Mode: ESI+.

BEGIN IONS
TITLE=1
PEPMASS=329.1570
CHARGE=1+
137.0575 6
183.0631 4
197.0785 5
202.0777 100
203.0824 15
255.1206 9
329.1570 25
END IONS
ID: No confident match or formula. RT 701 s.

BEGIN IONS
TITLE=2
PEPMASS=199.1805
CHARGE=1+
47.9114 4
74.0965 100 C4H12N+
83.0857 5 C6H11+
100.0757 36 C5H10NO+
199.1803 98 precursor
END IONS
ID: C11H23N2O+; most likely C11H22N2O as [M+H]+. No structure assigned. Class: Organic carbonic acids and derivatives. RT 704 s.
Structure candidates for C11H22N2O [M+H]+, most likely first: 3-cyclohexyl-1,1-diethylurea, CCN(CC)C(=O)NC1CCCCC1: 20%; none of these: 80%

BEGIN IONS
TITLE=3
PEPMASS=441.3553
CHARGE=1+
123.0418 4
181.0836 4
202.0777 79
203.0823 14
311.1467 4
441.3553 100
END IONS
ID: Unknown. RT 706 s.

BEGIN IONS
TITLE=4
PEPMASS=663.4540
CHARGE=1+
202.0777 81
203.0826 10
383.1416 11 C22H24O4P+
439.2036 39 C26H32O4P+
495.2661 100 C30H40O4P+
551.3290 56 C34H48O4P+
607.3912 54 C38H56O4P+
663.4554 37 precursor
END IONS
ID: C42H63O4P, [M+H]+: Tris(2,4-di-tert-butylphenyl)phosphate or an isomer (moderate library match). CC(C)(C)c1ccc(OP(=O)(Oc2ccc(C(C)(C)C)cc2C(C)(C)C)Oc2ccc(C(C)(C)C)cc2C(C)(C)C)c(C(C)(C)C)c1. RT 713 s.

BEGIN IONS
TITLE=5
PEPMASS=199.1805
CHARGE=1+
74.0964 100 C4H12N+
83.0856 6 C6H11+
100.0758 30 C5H10NO+
123.0806 7
181.0863 6
199.1805 95 precursor
END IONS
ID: C11H23N2O+; most likely C11H22N2O as [M+H]+. No structure assigned. Class: Organic carbonic acids and derivatives. RT 715 s.
Structure candidates for C11H22N2O [M+H]+, most likely first: 3-cyclohexyl-1,1-diethylurea, CCN(CC)C(=O)NC1CCCCC1: 24%; 3-(cyclopentylmethyl)-1,1-diethylurea, CCN(CC)C(=O)NCC1CCCC1: 6%; none of these: 70%

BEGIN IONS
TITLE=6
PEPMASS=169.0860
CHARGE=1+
43.0179 4 C2H3O+
81.0699 23 C6H9+
95.0857 7 C7H11+
99.0804 5 C6H11O+
109.0648 100 C7H9O+
109.1014 5
111.0440 20 C6H7O2+
113.0597 7 C6H9O2+
123.0804 40 C8H11O+
123.1169 4
127.0756 10 C7H11O2+
141.0914 7 C8H13O2+
151.0754 7 C9H11O2+
169.0860 45 precursor
END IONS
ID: C9H13O3+; most likely C9H12O3 as [M+H]+. No structure assigned. RT 717 s.
Structure candidates for C9H12O3 [M+H]+, most likely first: 3-methyl-2-(3-oxobutyl)-2H-furan-5-one, CC(=O)CCC1OC(=O)C=C1C: 27%; 3,5-dimethyl-5-(2-oxopropyl)furan-2-one, CC(=O)CC1(C)C=C(C)C(=O)O1: 14%; CC(=O)CCC1=C(C)COC1=O (in silico): 5%; none of these: 54%

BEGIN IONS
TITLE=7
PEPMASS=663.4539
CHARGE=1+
202.0777 38
203.0807 6
327.0775 4
383.1407 20 C22H24O4P+
439.2033 50 C26H32O4P+
495.2659 100 C30H40O4P+
551.3286 50 C34H48O4P+
607.3913 41 C38H56O4P+
663.4548 26 precursor
END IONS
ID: C42H63O4P, seen as [M+H]+. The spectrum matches Tris(2,4-di-tert-butylphenyl)phosphate, CC(C)(C)c1ccc(OP(=O)(Oc2ccc(C(C)(C)C)cc2C(C)(C)C)Oc2ccc(C(C)(C)C)cc2C(C)(C)C)c(C(C)(C)C)c1 (MSI level 2). RT 718 s.

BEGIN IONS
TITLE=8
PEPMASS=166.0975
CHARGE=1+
80.9479 4
84.0443 4 C4H6NO+
124.0870 92 C6H10N3+
125.0710 7 C6H9N2O+
125.0822 7
138.0916 7
152.0708 4
166.0976 100 precursor
END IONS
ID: C8H12N3O+; most likely C8H11N3O as [M+H]+. No structure assigned. RT 721 s.
Structure candidates for C8H11N3O [M+H]+, most likely first: N-(2,5-dimethylpyrimidin-4-yl)acetamide, CC(=O)Nc1nc(C)ncc1C (in silico): 8%; N-(2,6-dimethylpyrimidin-4-yl)acetamide, CC(=O)Nc1cc(C)nc(C)n1 (in silico): 6%; N-(4,6-dimethylpyrimidin-2-yl)acetamide, CC(=O)Nc1nc(C)cc(C)n1: 6%; none of these: 80%

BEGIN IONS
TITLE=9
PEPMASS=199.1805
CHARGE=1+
74.0964 100 C4H12N+
100.0756 31 C5H10NO+
123.0806 5
199.1805 98 precursor
END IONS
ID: C11H23N2O+; most likely C11H22N2O as [M+H]+. No structure assigned. RT 721 s.
Structure candidates for C11H22N2O [M+H]+, most likely first: 3-cyclohexyl-1,1-diethylurea, CCN(CC)C(=O)NC1CCCCC1: 25%; 3-(cyclopentylmethyl)-1,1-diethylurea, CCN(CC)C(=O)NCC1CCCC1: 6%; none of these: 69%

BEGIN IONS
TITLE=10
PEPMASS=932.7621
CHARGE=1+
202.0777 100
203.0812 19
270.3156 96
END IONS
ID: No confident match or formula. RT 723 s.

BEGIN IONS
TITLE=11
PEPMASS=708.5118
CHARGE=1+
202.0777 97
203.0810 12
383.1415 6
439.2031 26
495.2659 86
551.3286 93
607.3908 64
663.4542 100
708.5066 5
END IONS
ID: Unknown. RT 725 s.

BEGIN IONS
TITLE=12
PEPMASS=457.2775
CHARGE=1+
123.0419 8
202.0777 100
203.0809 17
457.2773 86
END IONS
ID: Unknown. RT 728 s.

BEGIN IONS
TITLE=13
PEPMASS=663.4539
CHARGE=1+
202.0777 8
383.1410 15 C22H24O4P+
439.2035 41 C26H32O4P+
495.2661 100 C30H40O4P+
551.3287 58 C34H48O4P+
607.3914 44 C38H56O4P+
663.4543 25 precursor
END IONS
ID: C42H63O4P, seen as [M+H]+. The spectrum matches Tris(2,4-di-tert-butylphenyl)phosphate, CC(C)(C)c1ccc(OP(=O)(Oc2ccc(C(C)(C)C)cc2C(C)(C)C)Oc2ccc(C(C)(C)C)cc2C(C)(C)C)c(C(C)(C)C)c1 (MSI level 2). RT 730 s.

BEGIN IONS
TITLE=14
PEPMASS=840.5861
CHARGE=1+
202.0777 100
203.0816 14
313.2738 23 C19H37O3+
341.3044 19 C21H41O3+
579.5349 20 C37H71O4+
613.4823 5
614.4834 23
END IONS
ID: SQDG 16:0_18:0, C43H82O12S, [M+NH4]+; sulfoquinovosyldiacylglycerol by its class-specific fragments. Branching and the place of the chain on the backbone are not determined. RT 733 s.

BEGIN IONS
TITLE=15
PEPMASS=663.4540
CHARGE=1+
202.0777 39
203.0816 7
383.1408 15 C22H24O4P+
439.2033 46 C26H32O4P+
495.2659 100 C30H40O4P+
551.3286 58 C34H48O4P+
607.3914 55 C38H56O4P+
663.4539 33 precursor
END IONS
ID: Putatively Tris(2,4-di-tert-butylphenyl)phosphate (C42H63O4P, [M+H]+): CC(C)(C)c1ccc(OP(=O)(Oc2ccc(C(C)(C)C)cc2C(C)(C)C)Oc2ccc(C(C)(C)C)cc2C(C)(C)C)c(C(C)(C)C)c1. RT 736 s.

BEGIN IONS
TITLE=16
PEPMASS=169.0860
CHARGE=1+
43.0179 10 C2H3O+
51.0017 5
63.9380 5
81.0697 30 C6H9+
81.9359 5
95.0856 10 C7H11+
99.0805 6 C6H11O+
109.0647 100 C7H9O+
111.0441 22 C6H7O2+
123.0804 59 C8H11O+
123.1169 11
127.0755 12 C7H11O2+
141.0909 5 C8H13O2+
151.0754 6 C9H11O2+
169.0858 57 precursor
END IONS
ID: C9H13O3+; most likely C9H12O3 as [M+H]+. No structure assigned. RT 740 s.
Structure candidates for C9H12O3 [M+H]+, most likely first: 3-methyl-2-(3-oxobutyl)-2H-furan-5-one, CC(=O)CCC1OC(=O)C=C1C: 27%; 3,5-dimethyl-5-(2-oxopropyl)furan-2-one, CC(=O)CC1(C)C=C(C)C(=O)O1: 14%; CC(=O)CCC1=C(C)COC1=O (in silico): 5%; none of these: 54%

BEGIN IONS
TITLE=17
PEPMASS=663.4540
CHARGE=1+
202.0777 44
203.0828 6
327.0788 4
383.1409 21 C22H24O4P+
439.2031 52 C26H32O4P+
495.2661 100 C30H40O4P+
551.3284 59 C34H48O4P+
607.3911 57 C38H56O4P+
663.4536 34 precursor
END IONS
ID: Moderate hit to Tris(2,4-di-tert-butylphenyl)phosphate, CC(C)(C)c1ccc(OP(=O)(Oc2ccc(C(C)(C)C)cc2C(C)(C)C)Oc2ccc(C(C)(C)C)cc2C(C)(C)C)c(C(C)(C)C)c1; C42H63O4P as [M+H]+. The formula is firmer than the structure. RT 741 s.

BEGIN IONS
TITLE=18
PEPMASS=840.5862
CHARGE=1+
202.0777 100
203.0828 15
313.2738 32 C19H37O3+
341.3047 26 C21H41O3+
579.5352 27 C37H71O4+
614.4829 12 C35H68NO5S+
END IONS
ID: Lipid: SQDG 16:0_18:0 (C43H82O12S, [M+NH4]+). Branching and the place of the chain on the backbone are not determined. RT 746 s.

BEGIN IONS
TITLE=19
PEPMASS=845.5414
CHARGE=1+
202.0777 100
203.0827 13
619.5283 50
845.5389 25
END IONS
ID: [M+Na]+ of SQDG 34:0, C43H82O12S. Another ion of the same compound would help confirm this. RT 747 s.

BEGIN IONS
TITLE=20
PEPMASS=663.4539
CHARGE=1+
202.0777 42
203.0813 8
327.0783 5
383.1410 19 C22H24O4P+
439.2035 48 C26H32O4P+
495.2660 100 C30H40O4P+
551.3286 58 C34H48O4P+
607.3914 54 C38H56O4P+
663.4542 35 precursor
END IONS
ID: Tentative: Tris(2,4-di-tert-butylphenyl)phosphate (C42H63O4P, [M+H]+), CC(C)(C)c1ccc(OP(=O)(Oc2ccc(C(C)(C)C)cc2C(C)(C)C)Oc2ccc(C(C)(C)C)cc2C(C)(C)C)c(C(C)(C)C)c1, or a close isomer. RT 747 s.

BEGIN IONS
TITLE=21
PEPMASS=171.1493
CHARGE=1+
46.0651 11 C2H8N+
52.0685 2
72.0444 17 C3H6NO+
83.0855 7 C6H11+
89.0709 30 C3H9N2O+
93.0695 3 C7H9+
95.8764 2
111.0803 9 C7H11O+
113.0596 3
125.0960 5 C8H13O+
130.1619 3
171.1492 100 precursor
END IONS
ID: C9H19N2O+; most likely C9H18N2O as [M+H]+. No structure assigned. RT 749 s.
Structure candidates for C9H18N2O [M+H]+, most likely first: 3-Cyclohexyl-1,1-dimethylurea, CN(C)C(=O)NC1CCCCC1: 43%; none of these: 57%

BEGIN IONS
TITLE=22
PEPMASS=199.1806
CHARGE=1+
74.0964 100 C4H12N+
83.0855 4 C6H11+
100.0757 36 C5H10NO+
121.1009 4 C9H13+
199.1804 97 precursor
END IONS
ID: C11H23N2O+; most likely C11H22N2O as [M+H]+. No structure assigned. Class: Organic carbonic acids and derivatives. RT 751 s.
Structure candidates for C11H22N2O [M+H]+, most likely first: 3-cyclohexyl-1,1-diethylurea, CCN(CC)C(=O)NC1CCCCC1: 24%; 3-(cyclopentylmethyl)-1,1-diethylurea, CCN(CC)C(=O)NCC1CCCC1: 6%; none of these: 70%

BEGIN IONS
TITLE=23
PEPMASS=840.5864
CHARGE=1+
202.0777 100
203.0816 14
313.2743 20 C19H37O3+
341.3049 16 C21H41O3+
579.5350 21 C37H71O4+
END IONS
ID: SQDG 16:0_18:0, C43H82O12S, [M+NH4]+; sulfoquinovosyldiacylglycerol by its class-specific fragments. RT 752 s.

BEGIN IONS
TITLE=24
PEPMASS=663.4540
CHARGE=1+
202.0777 50
203.0814 7
383.1406 18 C22H24O4P+
439.2032 48 C26H32O4P+
495.2660 100 C30H40O4P+
551.3285 62 C34H48O4P+
607.3913 59 C38H56O4P+
663.4541 35 precursor
END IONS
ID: [M+H]+, C42H63O4P, CC(C)(C)c1ccc(OP(=O)(Oc2ccc(C(C)(C)C)cc2C(C)(C)C)Oc2ccc(C(C)(C)C)cc2C(C)(C)C)c(C(C)(C)C)c1, Tris(2,4-di-tert-butylphenyl)phosphate [level 2]. (Organic acids and derivatives > Organic phosphoric acids and derivatives). RT 753 s.

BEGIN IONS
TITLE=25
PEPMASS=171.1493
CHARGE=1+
46.0651 11 C2H8N+
72.0444 16 C3H6NO+
83.0854 6 C6H11+
89.0709 38 C3H9N2O+
111.0435 3
111.0803 6 C7H11O+
113.0598 5
125.0963 5 C8H13O+
144.8552 3
153.0915 3
171.1492 100 precursor
END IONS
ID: C9H19N2O+; most likely C9H18N2O as [M+H]+. No structure assigned. RT 755 s.
Structure candidates for C9H18N2O [M+H]+, most likely first: 3-Cyclohexyl-1,1-dimethylurea, CN(C)C(=O)NC1CCCCC1: 44%; none of these: 56%

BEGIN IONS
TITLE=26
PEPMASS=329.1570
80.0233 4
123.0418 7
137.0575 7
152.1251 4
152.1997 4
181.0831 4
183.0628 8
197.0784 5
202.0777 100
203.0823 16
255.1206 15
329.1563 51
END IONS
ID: Not annotated. RT 755 s.

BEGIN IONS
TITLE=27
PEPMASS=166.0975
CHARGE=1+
80.9478 6
84.0443 5 C4H6NO+
124.0758 12 C7H10NO+
124.0869 94 C6H10N3+
125.0710 6 C6H9N2O+
125.0824 5
138.0918 7
152.0704 10
166.0976 100 precursor
END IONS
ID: C8H12N3O+; most likely C8H11N3O as [M+H]+. No structure assigned. Class: Organonitrogen compounds. RT 755 s.
Structure candidates for C8H11N3O [M+H]+, most likely first: N-(2,5-dimethylpyrimidin-4-yl)acetamide, CC(=O)Nc1nc(C)ncc1C (in silico): 8%; N-(2,6-dimethylpyrimidin-4-yl)acetamide, CC(=O)Nc1cc(C)nc(C)n1 (in silico): 6%; N-(4,6-dimethylpyrimidin-2-yl)acetamide, CC(=O)Nc1nc(C)cc(C)n1: 6%; none of these: 80%

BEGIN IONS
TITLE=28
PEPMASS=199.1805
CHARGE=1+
74.0964 93 C4H12N+
83.0855 8 C6H11+
100.0756 34 C5H10NO+
117.1022 4 C5H13N2O+
124.1465 4
152.1548 4
184.1242 4
199.1804 100 precursor
END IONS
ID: C11H23N2O+; most likely C11H22N2O as [M+H]+. No structure assigned. Class: Organic carbonic acids and derivatives. RT 758 s.
Structure candidates for C11H22N2O [M+H]+, most likely first: 3-cyclohexyl-1,1-diethylurea, CCN(CC)C(=O)NC1CCCCC1: 20%; none of these: 80%

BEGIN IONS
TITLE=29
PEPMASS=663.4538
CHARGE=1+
202.0777 61
203.0814 8
383.1412 18 C22H24O4P+
439.2030 37 C26H32O4P+
495.2659 100 C30H40O4P+
551.3282 77 C34H48O4P+
607.3918 75 C38H56O4P+
663.4547 47 precursor
END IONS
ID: Tentative: Tris(2,4-di-tert-butylphenyl)phosphate (C42H63O4P, [M+H]+), CC(C)(C)c1ccc(OP(=O)(Oc2ccc(C(C)(C)C)cc2C(C)(C)C)Oc2ccc(C(C)(C)C)cc2C(C)(C)C)c(C(C)(C)C)c1, or a close isomer. RT 759 s.

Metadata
Listed for the study as a whole: Synechococcus, environmental samples
Mass spectrometer: Orbitrap Exploris 480
Preparation in this study: Seawater DOM extracted by PPL SPE, mixed with Synechococcus methanol extract, redissolved in 50% methanol. Hypersil Gold C18 column, water/acetonitrile with 0.1% formic acid gradient, Orbitrap Exploris 480, HESI positive mode, MS2 DDA.
Material: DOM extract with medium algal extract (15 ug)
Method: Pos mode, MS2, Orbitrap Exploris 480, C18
Title: DOM Interlab Ring Trial LCMS - Lab 26
MassIVE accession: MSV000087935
